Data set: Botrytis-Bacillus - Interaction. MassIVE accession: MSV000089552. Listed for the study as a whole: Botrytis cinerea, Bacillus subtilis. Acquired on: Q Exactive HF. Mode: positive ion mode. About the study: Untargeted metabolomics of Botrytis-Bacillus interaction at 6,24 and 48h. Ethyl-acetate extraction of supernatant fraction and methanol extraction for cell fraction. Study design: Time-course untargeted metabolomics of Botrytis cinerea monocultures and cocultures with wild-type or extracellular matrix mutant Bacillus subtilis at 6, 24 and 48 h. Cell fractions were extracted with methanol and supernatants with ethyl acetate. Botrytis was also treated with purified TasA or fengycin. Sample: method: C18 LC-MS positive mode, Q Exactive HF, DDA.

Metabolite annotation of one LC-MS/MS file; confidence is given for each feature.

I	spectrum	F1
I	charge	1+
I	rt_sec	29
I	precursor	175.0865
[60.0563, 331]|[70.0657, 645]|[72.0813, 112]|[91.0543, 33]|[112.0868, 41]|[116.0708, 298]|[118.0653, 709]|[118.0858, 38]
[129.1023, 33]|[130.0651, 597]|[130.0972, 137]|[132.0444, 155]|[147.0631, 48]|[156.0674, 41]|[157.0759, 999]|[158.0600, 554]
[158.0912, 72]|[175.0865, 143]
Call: Ion formula C10H11N2O+; adduct and structure open. Possibly formed in the source. Estimated probability 0.98.
Peaks:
  70.0657 = C4H8N+
  118.0653 = C8H8N+
  130.0651 = C9H8N+
  132.0444 = C8H6NO+
  157.0759 = C10H9N2+
  158.0600 = C10H8NO+
  175.0865 = C10H11N2O+ precursor

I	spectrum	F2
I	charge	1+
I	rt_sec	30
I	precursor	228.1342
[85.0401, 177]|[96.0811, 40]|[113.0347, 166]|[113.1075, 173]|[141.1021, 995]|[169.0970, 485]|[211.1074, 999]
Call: Likely formula C10H17N3O3 ([M+H]+, ion C10H18N3O3+). Estimated probability 0.90.
Possible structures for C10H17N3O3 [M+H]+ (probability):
  Cordycedipeptide A, CCC(C)C1NC(=O)C(CC(N)=O)NC1=O: 0.39
  CC(C)CC1NC(=O)C(CC(N)=O)NC1=O: 0.20
  not listed: 0.41
Peaks:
  85.0401 = C3H5N2O+
  96.0811 = C6H10N+
  113.0347 = C4H5N2O2+
  113.1075 = C6H13N2+
  141.1021 = C7H13N2O+
  169.0970 = C8H13N2O2+
  211.1074 = C10H15N2O3+

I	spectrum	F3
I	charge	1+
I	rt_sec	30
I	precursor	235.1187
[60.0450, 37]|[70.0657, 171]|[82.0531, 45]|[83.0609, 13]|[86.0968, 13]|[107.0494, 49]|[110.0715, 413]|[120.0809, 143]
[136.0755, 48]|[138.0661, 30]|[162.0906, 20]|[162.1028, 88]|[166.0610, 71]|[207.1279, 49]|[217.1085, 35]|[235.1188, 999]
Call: Ion formula C11H15N4O2+; adduct and structure open. Estimated probability 1.00.
Peaks:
  60.0450 = C2H6NO+
  70.0657 = C4H8N+
  107.0494 = C7H7O+
  110.0715 = C5H8N3+
  120.0809 = C8H10N+
  136.0755 = C8H10NO+
  138.0661 = C6H8N3O+
  162.1028 = C9H12N3+
  166.0610 = C7H8N3O2+
  217.1085 = C11H13N4O+
  235.1188 = C11H15N4O2+ precursor

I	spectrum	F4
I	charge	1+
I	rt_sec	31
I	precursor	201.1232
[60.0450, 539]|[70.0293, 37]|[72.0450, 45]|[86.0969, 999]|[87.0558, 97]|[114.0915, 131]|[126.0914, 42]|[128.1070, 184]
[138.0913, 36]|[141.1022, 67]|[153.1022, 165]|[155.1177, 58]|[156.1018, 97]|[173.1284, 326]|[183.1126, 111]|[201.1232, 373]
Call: Likely formula C9H16N2O3 ([M+H]+, ion C9H17N2O3+). Estimated probability 0.90.
Possible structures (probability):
  CC(C)CC1N=C(O)C(CO)N=C1O as [M+H]+: 0.30
  Cyclo-(Ile-Ser), CCC(C)C1NC(=O)C(CO)NC1=O as [M+H]+: 0.14
  Serylleucine, CC(C)CC(NC(=O)C(N)CO)C(=O)O as [M+H-H2O]+: 0.05
  not listed: 0.51
Peaks:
  60.0450 = C2H6NO+
  72.0450 = C3H6NO+
  86.0969 = C5H12N+
  87.0558 = C3H7N2O+
  114.0915 = C6H12NO+
  126.0914 = C7H12NO+
  128.1070 = C7H14NO+
  141.1022 = C7H13N2O+
  153.1022 = C8H13N2O+
  155.1177 = C8H15N2O+
  156.1018 = C8H14NO2+
  173.1284 = C8H17N2O2+
  183.1126 = C9H15N2O2+
  201.1232 = C9H17N2O3+ precursor

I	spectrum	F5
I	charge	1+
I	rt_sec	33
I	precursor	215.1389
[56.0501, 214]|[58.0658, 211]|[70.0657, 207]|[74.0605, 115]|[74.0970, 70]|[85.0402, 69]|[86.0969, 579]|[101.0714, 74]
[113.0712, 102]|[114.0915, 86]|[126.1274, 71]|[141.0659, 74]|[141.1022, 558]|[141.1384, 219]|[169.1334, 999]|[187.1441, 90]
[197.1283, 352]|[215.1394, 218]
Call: Ion formula C10H19N2O3+; adduct and structure open. Estimated probability 1.00.
Peaks:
  56.0501 = C3H6N+
  58.0658 = C3H8N+
  70.0657 = C4H8N+
  74.0605 = C3H8NO+
  74.0970 = C4H12N+
  85.0402 = C3H5N2O+
  86.0969 = C5H12N+
  101.0714 = C4H9N2O+
  113.0712 = C5H9N2O+
  114.0915 = C6H12NO+
  126.1274 = C8H16N+
  141.0659 = C6H9N2O2+
  141.1022 = C7H13N2O+
  141.1384 = C8H17N2+
  169.1334 = C9H17N2O+
  187.1441 = C9H19N2O2+
  197.1283 = C10H17N2O2+
  215.1394 = C10H19N2O3+ precursor
